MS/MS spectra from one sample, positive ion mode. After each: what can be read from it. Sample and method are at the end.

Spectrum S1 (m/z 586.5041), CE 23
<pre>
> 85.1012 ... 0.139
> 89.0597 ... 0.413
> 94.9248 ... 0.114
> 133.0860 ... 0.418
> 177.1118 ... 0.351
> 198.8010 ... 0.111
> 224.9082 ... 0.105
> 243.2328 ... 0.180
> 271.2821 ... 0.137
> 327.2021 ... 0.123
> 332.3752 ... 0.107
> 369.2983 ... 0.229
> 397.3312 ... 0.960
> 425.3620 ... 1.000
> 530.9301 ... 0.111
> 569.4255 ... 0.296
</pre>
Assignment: Ion formula probably C34H68NO6+. Retention 19.2 min.
Peak assignments: 85.1012 C6H13+; 397.3312 C24H45O4+; 425.3620 C26H49O4+

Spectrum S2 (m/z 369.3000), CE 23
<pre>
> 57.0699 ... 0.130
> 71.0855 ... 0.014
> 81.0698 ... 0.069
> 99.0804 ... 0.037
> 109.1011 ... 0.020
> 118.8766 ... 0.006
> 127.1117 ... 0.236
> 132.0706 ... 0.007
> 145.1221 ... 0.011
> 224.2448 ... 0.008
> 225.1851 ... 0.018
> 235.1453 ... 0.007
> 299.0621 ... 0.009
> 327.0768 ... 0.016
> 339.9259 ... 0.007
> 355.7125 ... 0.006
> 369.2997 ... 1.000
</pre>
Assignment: The ion is C22H41O4+. Likely class: Fatty Acyls. Retention 19.1 min.
Peak assignments: 57.0699 C4H9+; 71.0855 C5H11+; 81.0698 C6H9+; 99.0804 C6H11O+; 109.1011 C8H13+; 127.1117 C8H15O+; 145.1221 C8H17O2+; 225.1851 C14H25O2+; 369.2997 C22H41O4+ (precursor)

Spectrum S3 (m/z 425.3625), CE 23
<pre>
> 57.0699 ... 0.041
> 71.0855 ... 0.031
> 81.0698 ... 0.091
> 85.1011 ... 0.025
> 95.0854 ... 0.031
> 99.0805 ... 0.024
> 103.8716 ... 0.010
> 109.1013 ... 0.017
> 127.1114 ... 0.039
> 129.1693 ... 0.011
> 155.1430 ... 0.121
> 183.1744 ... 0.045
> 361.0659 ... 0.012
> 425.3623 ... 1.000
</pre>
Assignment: The ion is C26H49O4+. May be an in-source fragment. Retention 18.9 min.
Peak assignments: 57.0699 C4H9+; 71.0855 C5H11+; 81.0698 C6H9+; 85.1011 C6H13+; 95.0854 C7H11+; 99.0805 C6H11O+; 109.1013 C8H13+; 127.1114 C8H15O+; 155.1430 C10H19O+; 183.1744 C12H23O+; 425.3623 C26H49O4+ (precursor)

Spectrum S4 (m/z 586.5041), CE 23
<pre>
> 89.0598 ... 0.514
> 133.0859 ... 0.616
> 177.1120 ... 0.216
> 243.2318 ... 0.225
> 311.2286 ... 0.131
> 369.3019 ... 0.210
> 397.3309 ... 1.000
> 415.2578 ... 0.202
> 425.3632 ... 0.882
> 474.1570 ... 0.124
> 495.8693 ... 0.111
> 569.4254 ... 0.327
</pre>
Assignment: Ion formula probably C34H68NO6+. Retention 19.0 min.
Peak assignments: 243.2318 C15H31O2+; 397.3309 C24H45O4+; 425.3632 C26H49O4+

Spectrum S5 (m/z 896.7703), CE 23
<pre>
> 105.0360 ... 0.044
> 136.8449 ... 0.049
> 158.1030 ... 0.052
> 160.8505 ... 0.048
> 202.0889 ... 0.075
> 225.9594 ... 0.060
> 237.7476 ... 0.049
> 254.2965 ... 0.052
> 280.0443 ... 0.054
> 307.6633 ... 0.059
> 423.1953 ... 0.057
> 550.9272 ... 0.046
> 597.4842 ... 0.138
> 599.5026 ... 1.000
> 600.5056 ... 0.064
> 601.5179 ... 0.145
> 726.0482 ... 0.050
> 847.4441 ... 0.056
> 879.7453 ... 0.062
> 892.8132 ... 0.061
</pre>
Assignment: [M+NH4]+ of TG 54:6, C57H98O6 (rule-based lipid annotation). Retention 19.1 min.
Peak assignments: 599.5026 C39H67O4+; 601.5179 C39H69O4+; 879.7453 C57H99O6+ (loss of NH3)

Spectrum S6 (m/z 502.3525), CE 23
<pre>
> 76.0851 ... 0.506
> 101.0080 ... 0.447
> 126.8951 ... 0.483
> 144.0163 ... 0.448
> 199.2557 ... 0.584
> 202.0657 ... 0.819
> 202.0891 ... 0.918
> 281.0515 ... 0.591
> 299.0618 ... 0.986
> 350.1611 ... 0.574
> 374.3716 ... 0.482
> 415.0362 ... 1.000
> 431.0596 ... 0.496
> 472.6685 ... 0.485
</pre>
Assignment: Unknown. Retention 18.9 min.

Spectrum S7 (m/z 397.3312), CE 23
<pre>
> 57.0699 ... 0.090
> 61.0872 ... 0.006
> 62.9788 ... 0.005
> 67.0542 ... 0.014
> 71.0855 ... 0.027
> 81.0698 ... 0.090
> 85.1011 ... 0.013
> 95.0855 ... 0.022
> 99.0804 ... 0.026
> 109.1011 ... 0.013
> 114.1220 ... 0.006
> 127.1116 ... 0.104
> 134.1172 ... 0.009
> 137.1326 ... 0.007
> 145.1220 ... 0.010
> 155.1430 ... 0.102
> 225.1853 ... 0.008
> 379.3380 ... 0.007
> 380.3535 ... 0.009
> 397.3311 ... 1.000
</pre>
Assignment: The ion is C24H45O4+. Retention 19.2 min.
Peak assignments: 57.0699 C4H9+; 67.0542 C5H7+; 71.0855 C5H11+; 81.0698 C6H9+; 85.1011 C6H13+; 95.0855 C7H11+; 99.0804 C6H11O+; 109.1011 C8H13+; 127.1116 C8H15O+; 137.1326 C10H17+; 145.1220 C8H17O2+; 155.1430 C10H19O+; 225.1853 C14H25O2+; 397.3311 C24H45O4+ (precursor)

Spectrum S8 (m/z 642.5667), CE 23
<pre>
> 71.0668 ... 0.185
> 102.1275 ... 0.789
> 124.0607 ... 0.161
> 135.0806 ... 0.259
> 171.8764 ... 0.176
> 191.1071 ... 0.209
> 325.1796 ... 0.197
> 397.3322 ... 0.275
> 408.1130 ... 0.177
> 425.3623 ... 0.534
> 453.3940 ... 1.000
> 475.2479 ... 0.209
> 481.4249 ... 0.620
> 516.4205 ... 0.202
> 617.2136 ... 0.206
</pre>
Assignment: The ion is C38H76NO6+. Retention 19.1 min.
Peak assignments: 135.0806 C9H11O+; 191.1071 C12H15O2+; 397.3322 C24H45O4+; 425.3623 C26H49O4+; 453.3940 C28H53O4+; 481.4249 C30H57O4+

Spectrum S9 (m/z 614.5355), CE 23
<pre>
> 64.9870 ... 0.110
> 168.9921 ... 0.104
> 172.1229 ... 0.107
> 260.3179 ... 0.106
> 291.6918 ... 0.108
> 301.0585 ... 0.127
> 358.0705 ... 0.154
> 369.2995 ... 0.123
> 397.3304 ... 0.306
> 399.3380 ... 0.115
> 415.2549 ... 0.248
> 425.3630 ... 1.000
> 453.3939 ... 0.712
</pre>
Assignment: Ion C36H72NO6+, likely [M+NH4]+ of C36H68O6; structure open. Retention 19.0 min.
Peak assignments: 64.9870 HO4+; 369.2995 C22H41O4+; 397.3304 C24H45O4+; 425.3630 C26H49O4+; 453.3939 C28H53O4+

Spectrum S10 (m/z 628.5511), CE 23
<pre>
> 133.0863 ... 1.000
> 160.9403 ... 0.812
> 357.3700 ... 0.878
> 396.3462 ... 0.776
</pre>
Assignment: The ion is C37H74NO6+. Retention 19.0 min.
Peak assignments: 396.3462 C24H46NO3+

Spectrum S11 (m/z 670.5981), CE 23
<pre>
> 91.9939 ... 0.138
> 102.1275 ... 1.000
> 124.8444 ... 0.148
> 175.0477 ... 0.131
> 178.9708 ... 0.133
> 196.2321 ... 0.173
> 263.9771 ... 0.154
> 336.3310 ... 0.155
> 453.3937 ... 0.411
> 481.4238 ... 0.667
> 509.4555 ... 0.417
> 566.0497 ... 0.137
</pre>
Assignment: The ion is C40H80NO6+. Likely class: Glycerolipids. Retention 19.1 min.
Peak assignments: 453.3937 C28H53O4+; 481.4238 C30H57O4+; 509.4555 C32H61O4+

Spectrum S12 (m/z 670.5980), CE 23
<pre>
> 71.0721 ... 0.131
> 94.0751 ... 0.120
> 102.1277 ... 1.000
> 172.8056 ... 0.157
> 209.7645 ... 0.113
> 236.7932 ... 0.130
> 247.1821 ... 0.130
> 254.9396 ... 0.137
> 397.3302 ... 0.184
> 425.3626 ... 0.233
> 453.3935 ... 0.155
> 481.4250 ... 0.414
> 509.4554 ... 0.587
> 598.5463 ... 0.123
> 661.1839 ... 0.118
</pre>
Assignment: The ion is C40H80NO6+. Likely class: Glycerolipids. Retention 18.9 min.
Peak assignments: 397.3302 C24H45O4+; 425.3626 C26H49O4+; 453.3935 C28H53O4+; 481.4250 C30H57O4+; 509.4554 C32H61O4+

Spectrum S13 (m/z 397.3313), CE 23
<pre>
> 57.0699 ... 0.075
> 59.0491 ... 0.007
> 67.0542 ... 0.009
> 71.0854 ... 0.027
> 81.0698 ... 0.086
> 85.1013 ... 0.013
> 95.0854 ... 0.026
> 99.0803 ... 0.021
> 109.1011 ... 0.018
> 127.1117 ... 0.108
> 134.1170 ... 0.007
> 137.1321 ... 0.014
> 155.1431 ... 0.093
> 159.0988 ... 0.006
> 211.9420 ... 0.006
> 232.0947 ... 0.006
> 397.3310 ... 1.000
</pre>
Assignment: The ion is C24H45O4+. Likely class: Fatty Acyls. May be an in-source fragment. Retention 19.0 min.
Peak assignments: 57.0699 C4H9+; 59.0491 C3H7O+; 67.0542 C5H7+; 71.0854 C5H11+; 81.0698 C6H9+; 85.1013 C6H13+; 95.0854 C7H11+; 99.0803 C6H11O+; 109.1011 C8H13+; 127.1117 C8H15O+; 137.1321 C10H17+; 155.1431 C10H19O+; 397.3310 C24H45O4+ (precursor)

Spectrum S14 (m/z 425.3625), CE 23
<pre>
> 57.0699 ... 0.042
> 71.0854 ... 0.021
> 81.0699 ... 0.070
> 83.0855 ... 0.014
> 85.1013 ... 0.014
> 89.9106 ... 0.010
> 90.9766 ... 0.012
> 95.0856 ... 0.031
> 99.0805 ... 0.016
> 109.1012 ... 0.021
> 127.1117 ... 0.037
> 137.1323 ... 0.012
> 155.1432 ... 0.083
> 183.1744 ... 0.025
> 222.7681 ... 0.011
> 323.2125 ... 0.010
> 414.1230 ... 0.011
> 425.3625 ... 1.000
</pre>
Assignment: The ion is C26H49O4+. May be an in-source fragment. Retention 19.1 min.
Peak assignments: 57.0699 C4H9+; 71.0854 C5H11+; 81.0699 C6H9+; 83.0855 C6H11+; 85.1013 C6H13+; 95.0856 C7H11+; 99.0805 C6H11O+; 109.1012 C8H13+; 127.1117 C8H15O+; 137.1323 C10H17+; 155.1432 C10H19O+; 183.1744 C12H23O+; 425.3625 C26H49O4+ (precursor)

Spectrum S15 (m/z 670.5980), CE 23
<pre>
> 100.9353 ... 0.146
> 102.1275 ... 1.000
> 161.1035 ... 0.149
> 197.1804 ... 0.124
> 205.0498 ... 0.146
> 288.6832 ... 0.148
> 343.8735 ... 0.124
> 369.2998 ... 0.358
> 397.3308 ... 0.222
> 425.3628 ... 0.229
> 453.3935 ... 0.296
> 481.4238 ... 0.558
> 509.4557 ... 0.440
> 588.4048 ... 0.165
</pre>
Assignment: The ion is C40H80NO6+. Likely class: Glycerolipids. Retention 19.3 min.
Peak assignments: 369.2998 C22H41O4+; 397.3308 C24H45O4+; 425.3628 C26H49O4+; 453.3935 C28H53O4+; 481.4238 C30H57O4+; 509.4557 C32H61O4+

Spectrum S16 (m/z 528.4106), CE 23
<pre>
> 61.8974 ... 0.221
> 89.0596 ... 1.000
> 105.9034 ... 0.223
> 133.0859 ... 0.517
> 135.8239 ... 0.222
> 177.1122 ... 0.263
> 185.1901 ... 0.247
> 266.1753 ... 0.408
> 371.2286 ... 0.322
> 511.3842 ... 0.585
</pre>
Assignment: The ion is C26H58NO9+. Likely class: Organooxygen compounds. Retention 19.1 min.
Peak assignments: 89.0596 C4H9O2+; 133.0859 C6H13O3+; 177.1122 C8H17O4+; 185.1901 C12H25O+; 266.1753 C15H24NO3+; 511.3842 C26H55O9+ (loss of NH3)

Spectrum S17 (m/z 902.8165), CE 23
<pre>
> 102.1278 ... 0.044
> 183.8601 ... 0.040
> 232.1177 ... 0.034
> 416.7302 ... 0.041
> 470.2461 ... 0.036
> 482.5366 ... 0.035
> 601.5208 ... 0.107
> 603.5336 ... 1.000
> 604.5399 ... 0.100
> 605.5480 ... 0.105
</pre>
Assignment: Level 3: TG 54:3 | C57H104O6 | [M+NH4]+. Retention 19.0 min.
Peak assignments: 102.1278 C6H16N+; 603.5336 C39H71O4+

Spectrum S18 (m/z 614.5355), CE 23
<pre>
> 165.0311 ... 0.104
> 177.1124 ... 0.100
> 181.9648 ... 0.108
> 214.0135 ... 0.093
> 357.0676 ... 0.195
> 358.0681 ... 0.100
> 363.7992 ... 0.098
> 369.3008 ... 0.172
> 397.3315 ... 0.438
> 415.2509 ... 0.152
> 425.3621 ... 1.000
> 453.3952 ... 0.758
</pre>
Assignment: Ion C36H72NO6+, likely [M+NH4]+ of C36H68O6; structure open. Likely class: Glycerolipids. Retention 19.2 min.
Peak assignments: 369.3008 C22H41O4+; 397.3315 C24H45O4+; 425.3621 C26H49O4+

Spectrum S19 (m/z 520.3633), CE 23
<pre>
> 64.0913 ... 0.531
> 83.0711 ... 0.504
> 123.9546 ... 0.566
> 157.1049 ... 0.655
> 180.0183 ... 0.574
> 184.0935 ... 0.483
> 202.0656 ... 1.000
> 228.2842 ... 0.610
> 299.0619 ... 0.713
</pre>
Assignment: Not annotated. Retention 19.0 min.

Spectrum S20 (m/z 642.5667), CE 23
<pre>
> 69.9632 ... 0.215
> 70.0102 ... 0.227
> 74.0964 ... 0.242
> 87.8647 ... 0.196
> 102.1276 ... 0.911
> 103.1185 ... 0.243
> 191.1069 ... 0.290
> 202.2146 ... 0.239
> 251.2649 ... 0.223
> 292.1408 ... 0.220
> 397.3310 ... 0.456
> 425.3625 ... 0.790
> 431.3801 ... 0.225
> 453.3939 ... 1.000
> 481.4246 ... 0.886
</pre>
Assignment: The ion is C38H76NO6+. Likely class: Glycerolipids. Retention 19.0 min.
Peak assignments: 191.1069 C12H15O2+; 397.3310 C24H45O4+; 425.3625 C26H49O4+; 453.3939 C28H53O4+; 481.4246 C30H57O4+

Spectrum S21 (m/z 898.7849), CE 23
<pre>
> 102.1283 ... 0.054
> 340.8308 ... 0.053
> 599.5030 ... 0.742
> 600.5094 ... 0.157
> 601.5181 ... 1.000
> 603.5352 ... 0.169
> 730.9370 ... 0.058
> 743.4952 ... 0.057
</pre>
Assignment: Lipid: TG 54:5 (C57H100O6, [M+NH4]+). Only the total of carbons and double bonds is known. Retention 19.2 min.
Peak assignments: 102.1283 C6H16N+; 599.5030 C39H67O4+; 600.5094 C39H68O4+•; 601.5181 C39H69O4+; 603.5352 C39H71O4+

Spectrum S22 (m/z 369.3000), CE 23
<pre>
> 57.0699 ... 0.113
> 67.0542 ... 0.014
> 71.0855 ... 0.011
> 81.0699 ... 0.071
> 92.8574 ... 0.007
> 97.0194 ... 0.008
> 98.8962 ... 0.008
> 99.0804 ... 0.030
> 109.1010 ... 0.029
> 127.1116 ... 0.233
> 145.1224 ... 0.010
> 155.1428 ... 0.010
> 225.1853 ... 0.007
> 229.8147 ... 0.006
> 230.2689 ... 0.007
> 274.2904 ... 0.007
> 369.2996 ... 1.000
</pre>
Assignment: The ion is C22H41O4+. Likely class: Fatty Acyls. May be an in-source fragment. Retention 19.3 min.
Peak assignments: 57.0699 C4H9+; 67.0542 C5H7+; 71.0855 C5H11+; 81.0699 C6H9+; 99.0804 C6H11O+; 109.1010 C8H13+; 127.1116 C8H15O+; 145.1224 C8H17O2+; 155.1428 C10H19O+; 369.2996 C22H41O4+ (precursor)

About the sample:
Sample origin: Homo sapiens
MS platform: Thermo Orbitrap Exploris 240
Study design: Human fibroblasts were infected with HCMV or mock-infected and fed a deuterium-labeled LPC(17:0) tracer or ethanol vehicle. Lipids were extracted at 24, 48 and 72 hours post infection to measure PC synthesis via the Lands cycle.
Material: cultured fibroblast cells
Strain: HFF-hTERT fibroblasts
Time: 72 hours post infection
Treatment: mock infection
Sample: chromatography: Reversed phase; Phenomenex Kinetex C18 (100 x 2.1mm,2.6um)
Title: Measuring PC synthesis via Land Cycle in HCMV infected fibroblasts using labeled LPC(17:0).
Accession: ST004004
